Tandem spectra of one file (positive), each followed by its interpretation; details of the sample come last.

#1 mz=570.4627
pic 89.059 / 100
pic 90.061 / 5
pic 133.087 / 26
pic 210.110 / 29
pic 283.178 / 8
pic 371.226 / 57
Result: Likely formula C29H60O9 ([M+NH4]+, ion C29H64NO9+). Retention time: 523 s.
Candidates for C29H60O9 [M+NH4]+, with the chance of each: CCCCCCCCCCCC(C)OCCOCCOCCOCCOCCOCCOCCOCCO, p=26%; CCCCCCCCCCCCCOCCOCCOCCOCCOCCOCCOCCOCCO, p=14%; CCCCCCCCCCC(CC)OCCOCCOCCOCCOCCOCCOCCOCCO (in silico), p=4%; CCCCCCC(CCCCCC)OCCOCCOCCOCCOCCOCCOCCOCCO (in silico), p=3%; something else, p=53%
Assigned peaks: 89.059 C4H9O2+; 133.087 C6H13O3+; 371.226 C16H35O9+

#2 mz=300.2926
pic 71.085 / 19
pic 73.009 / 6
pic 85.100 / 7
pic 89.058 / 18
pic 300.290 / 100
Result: Ion formula C18H38NO2+; adduct and structure open. Retention time: 567 s.
Assigned peaks: 71.085 C5H11+; 85.100 C6H13+; 300.290 C18H38NO2+ precursor

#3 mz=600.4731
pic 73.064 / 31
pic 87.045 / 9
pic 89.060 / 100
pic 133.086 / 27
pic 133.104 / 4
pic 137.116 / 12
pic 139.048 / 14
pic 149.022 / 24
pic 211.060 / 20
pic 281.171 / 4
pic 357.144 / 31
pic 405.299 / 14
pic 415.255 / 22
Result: [M+NH4]+ of C30H62O10: Polidocanol, CCCCCCCCCCCCOCCOCCOCCOCCOCCOCCOCCOCCOCCO, or an isomer much like it. Likely class: Organooxygen compounds. Retention time: 586 s.
Candidates for C30H62O10 [M+NH4]+, with the chance of each: Polidocanol, CCCCCCCCCCCCOCCOCCOCCOCCOCCOCCOCCOCCOCCO, p=93%; something else, p=7%
Assigned peaks: 73.064 C4H9O+; 87.045 C4H7O2+; 89.060 C4H9O2+; 133.086 C6H13O3+; 211.060 C10H11O5+; 415.255 C18H39O10+

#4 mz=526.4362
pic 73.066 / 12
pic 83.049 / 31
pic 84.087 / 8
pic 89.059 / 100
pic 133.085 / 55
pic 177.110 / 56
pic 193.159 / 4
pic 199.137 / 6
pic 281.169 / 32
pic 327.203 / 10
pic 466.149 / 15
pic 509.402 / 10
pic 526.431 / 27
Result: Likely formula C27H56O8 ([M+NH4]+, ion C27H60NO8+). Likely class: Organooxygen compounds. Retention time: 512 s.
Candidates for C27H56O8 [M+NH4]+, with the chance of each: CCCCCCCCCCCCCOCCOCCOCCOCCOCCOCCOCCO, p=19%; CCCCCCCCCCCC(C)OCCOCCOCCOCCOCCOCCOCCO (in silico), p=10%; something else, p=71%
Assigned peaks: 73.066 C4H9O+; 83.049 C5H7O+; 327.203 C14H31O8+; 509.402 C27H57O8+ (loss of NH3); 526.431 C27H60NO8+ precursor

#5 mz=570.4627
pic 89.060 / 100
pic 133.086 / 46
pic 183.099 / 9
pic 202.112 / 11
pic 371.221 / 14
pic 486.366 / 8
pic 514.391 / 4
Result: Likely formula C29H60O9 ([M+NH4]+, ion C29H64NO9+). Likely class: Organooxygen compounds. Retention time: 507 s.
Candidates for C29H60O9 [M+NH4]+, with the chance of each: CCCCCCCCCCCC(C)OCCOCCOCCOCCOCCOCCOCCOCCO, p=26%; CCCCCCCCCCCCCOCCOCCOCCOCCOCCOCCOCCOCCO, p=14%; CCCCCCCCCCC(CC)OCCOCCOCCOCCOCCOCCOCCOCCO (in silico), p=4%; CCCCCCC(CCCCCC)OCCOCCOCCOCCOCCOCCOCCOCCO (in silico), p=3%; something else, p=53%
Assigned peaks: 89.060 C4H9O2+; 133.086 C6H13O3+

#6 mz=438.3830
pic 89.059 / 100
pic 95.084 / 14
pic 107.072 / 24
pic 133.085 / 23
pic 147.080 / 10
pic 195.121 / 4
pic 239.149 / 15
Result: Ion formula C23H52NO6+; adduct and structure open. Likely class: Organooxygen compounds. Retention time: 520 s.
Assigned peaks: 147.080 C10H11O+; 239.149 C10H23O6+

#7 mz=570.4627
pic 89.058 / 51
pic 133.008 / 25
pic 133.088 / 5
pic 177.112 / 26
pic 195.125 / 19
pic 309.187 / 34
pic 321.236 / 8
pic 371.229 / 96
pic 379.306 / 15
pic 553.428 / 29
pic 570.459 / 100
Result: Likely formula C29H60O9 ([M+NH4]+, ion C29H64NO9+). Retention time: 508 s.
Candidates for C29H60O9 [M+NH4]+, with the chance of each: CCCCCCCCCCCC(C)OCCOCCOCCOCCOCCOCCOCCOCCO, p=10%; CCCCCCCCCCCCCOCCOCCOCCOCCOCCOCCOCCOCCO, p=10%; CC(C)CCCCCCCCCCOCCOCCOCCOCCOCCOCCOCCOCCO, p=3%; something else, p=77%
Assigned peaks: 177.112 C8H17O4+; 195.125 C11H17NO2+•; 371.229 C16H35O9+; 379.306 C20H43O6+; 553.428 C29H61O9+ (loss of NH3); 570.459 C29H64NO9+ precursor

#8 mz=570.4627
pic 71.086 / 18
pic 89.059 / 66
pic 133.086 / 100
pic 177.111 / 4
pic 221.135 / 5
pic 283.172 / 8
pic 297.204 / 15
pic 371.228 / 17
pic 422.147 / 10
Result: Likely formula C29H60O9 ([M+NH4]+, ion C29H64NO9+). Likely class: Organooxygen compounds. Retention time: 574 s.
Candidates for C29H60O9 [M+NH4]+, with the chance of each: CCCCCCCCCCCC(C)OCCOCCOCCOCCOCCOCCOCCOCCO, p=26%; CCCCCCCCCCCCCOCCOCCOCCOCCOCCOCCOCCOCCO, p=14%; CCCCCCCCCCC(CC)OCCOCCOCCOCCOCCOCCOCCOCCO (in silico), p=4%; CCCCCCC(CCCCCC)OCCOCCOCCOCCOCCOCCOCCOCCO (in silico), p=3%; something else, p=53%
Assigned peaks: 71.086 C5H11+; 89.059 C4H9O2+; 133.086 C6H13O3+; 177.111 C8H17O4+; 297.204 C17H29O4+; 371.228 C16H35O9+

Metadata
Acquired on: 6560 Q-TOF LC/MS
Study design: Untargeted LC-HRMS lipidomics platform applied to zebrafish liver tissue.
Run details: run type: pooled QC
Study: Lipidomics of zebrafish liver tissues
